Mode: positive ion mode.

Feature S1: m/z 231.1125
130.0641: 191 [C9H8N+ indolylmethyl (quinolinium)] / 143.0726: 445
144.0781: 154 / 154.0646: 174 [C11H8N+ loss of C2H7NO2]
156.0788: 102 / 157.0859: 138
158.0960: 999 [C11H12N+ loss of C2H3NO2] / 159.0988: 105
168.0802: 389 [C12H10N+ loss of CH5NO2] / 169.0840: 116
ID: Level 2: Tetrahydroharman-3-carboxylic acid | C13H14N2O2 | [M+H]+ | CC1NC(C(=O)O)Cc2c1[nH]c1ccccc21. Class: Alkaloids and derivatives / Harmala alkaloids. Retention time: 133 s.

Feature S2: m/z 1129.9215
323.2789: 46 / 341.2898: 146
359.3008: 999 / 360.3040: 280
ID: No annotation. Retention time: 409 s.

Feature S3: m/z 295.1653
87.0440: 61 [C4H7O2+] / 91.0527: 284 [C7H7+]
103.0364: 61 / 119.0485: 96 [C8H7O+]
123.0668: 53 / 136.0747: 999 [C8H10NO+]
153.1032: 59 [C8H13N2O+] / 182.0890: 55
281.1631: 94 / 295.1642: 70 [C15H23N2O4+ precursor]
ID: [M+H]+ of C15H22N2O4: H-Tyr-Leu-OH, CC(C)CC(NC(=O)C(N)Cc1ccc(O)cc1)C(=O)O, or an isomer much like it. (p = 0.92). Retention time: 111 s.
Chance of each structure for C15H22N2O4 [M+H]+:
  H-Tyr-Leu-OH, CC(C)CC(NC(=O)C(N)Cc1ccc(O)cc1)C(=O)O (0.39)
  H-Tyr-Ile-OH, CCC(C)C(NC(=O)C(N)Cc1ccc(O)cc1)C(=O)O (0.09)
  other (0.52)

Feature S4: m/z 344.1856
254.1181: 78 [C16H16NO2+ loss of C4H10O2] / 272.1293: 97 [C16H18NO3+ loss of C4H8O]
282.1484: 41 [C18H20NO2+ loss of C2H6O2] / 308.1653: 306 [C20H22NO2+ loss of 2 H2O]
309.1652: 78 / 326.1746: 999 [C20H24NO3+ loss of H2O]
327.1776: 192 / 344.1845: 286 [C20H26NO4+ precursor]
ID: Formula C20H25NO4, ion [M+H]+. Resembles 6beta-Naltrexol (N1(CC2CC2)CCC23c4c5ccc(O)c4OC2C(O)CCC3(O)C1C5) but not peak for peak; possibly an isomer. Retention time: 120 s.

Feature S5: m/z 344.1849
254.1187: 118 [C16H16NO2+ loss of C4H10O2] / 272.1230: 56
308.1665: 249 [C20H22NO2+ loss of 2 H2O] / 324.1535: 60
326.1755: 999 [C20H24NO3+ loss of H2O] / 327.1779: 155
344.1852: 231 [C20H26NO4+ precursor]
ID: Composition C20H26NO4+; not identified further. (p = 1.00). Retention time: 119 s.

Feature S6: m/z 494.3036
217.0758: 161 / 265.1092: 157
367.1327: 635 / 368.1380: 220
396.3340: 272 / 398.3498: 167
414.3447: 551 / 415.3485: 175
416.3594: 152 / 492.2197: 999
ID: Not annotated. Retention time: 253 s.

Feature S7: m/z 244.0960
79.0540: 160 [C6H7+] / 86.0981: 133
96.0443: 448 [C5H6NO+] / 103.0539: 999 [C8H7+]
105.0691: 82 [C8H9+] / 107.0485: 622 [C7H7O+]
121.0634: 59 [C8H9O+] / 131.0481: 268 [C9H7O+]
214.0495: 60 [C12H8NO3+ loss of C2H6] / 244.0984: 200 [C14H14NO3+ precursor]
ID: Composition C14H14NO3+; not identified further. (p = 0.94). Retention time: 135 s.
Chance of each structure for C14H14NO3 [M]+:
  2-(3-hydroxypyridin-1-ium-1-yl)-3-phenylpropanoate, O=C(O)C(Cc1ccccc1)[n+]1cccc(O)c1 (0.30)
  other (0.70)

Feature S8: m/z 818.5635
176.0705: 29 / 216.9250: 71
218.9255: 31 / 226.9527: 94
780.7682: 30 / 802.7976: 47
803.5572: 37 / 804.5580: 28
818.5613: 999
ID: Unknown. Retention time: 661 s.

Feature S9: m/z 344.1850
254.1169: 105 [C16H16NO2+ loss of C4H10O2] / 272.1295: 75 [C16H18NO3+ loss of C4H8O]
282.1500: 40 [C18H20NO2+ loss of C2H6O2] / 308.1638: 292 [C20H22NO2+ loss of 2 H2O]
309.1686: 65 / 326.1745: 999 [C20H24NO3+ loss of H2O]
327.1786: 254 / 328.1796: 42
344.1841: 328 [C20H26NO4+ precursor]
ID: Tentative: 6beta-Naltrexol (C20H25NO4, [M+H]+), Oc1ccc2c3c1OC1C(O)CCC4(O)C(C2)N(CC2CC2)CCC314, or a close isomer. Retention time: 122 s.

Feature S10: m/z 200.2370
91.0553: 41 / 96.9385: 87
116.1432: 292 [C7H18N+ loss of C6H12] / 200.2375: 999 [C13H30N+ precursor]
ID: Composition C13H30N+; not identified further. Likely class: Organonitrogen compounds. (p = 0.99). Retention time: 728 s.

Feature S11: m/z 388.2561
87.0443: 46 [C4H7O2+] / 89.0595: 999 [C4H9O2+]
90.0628: 51 / 133.0858: 952 [C6H13O3+]
134.0896: 63 / 177.1125: 274 [C8H17O4+]
371.2292: 114 [C16H35O9+ loss of NH3]
ID: C16H34O9, seen as [M+NH4]+; assigned to Octaethylene glycol, OCCOCCOCCOCCOCCOCCOCCOCCO. Likely class: Organooxygen compounds. (p = 0.93). Retention time: 167 s.
Chance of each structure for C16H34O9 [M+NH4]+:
  Octaethylene glycol, OCCOCCOCCOCCOCCOCCOCCOCCO (0.93)
  other (0.07)

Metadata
Organism or sample type: Homo sapiens
MS platform: maXis
Preparation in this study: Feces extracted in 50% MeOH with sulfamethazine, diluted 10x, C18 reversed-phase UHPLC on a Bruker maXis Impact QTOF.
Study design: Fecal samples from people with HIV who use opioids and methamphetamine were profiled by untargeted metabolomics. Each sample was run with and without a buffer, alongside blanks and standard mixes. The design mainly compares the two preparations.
Run details: extract: 50% methanol; treatment: no buffer; method: C18 RP-UHPLC, Bruker maXis Impact; material: feces; clinical group: HIV infection with opioid and methamphetamine addiction
Study: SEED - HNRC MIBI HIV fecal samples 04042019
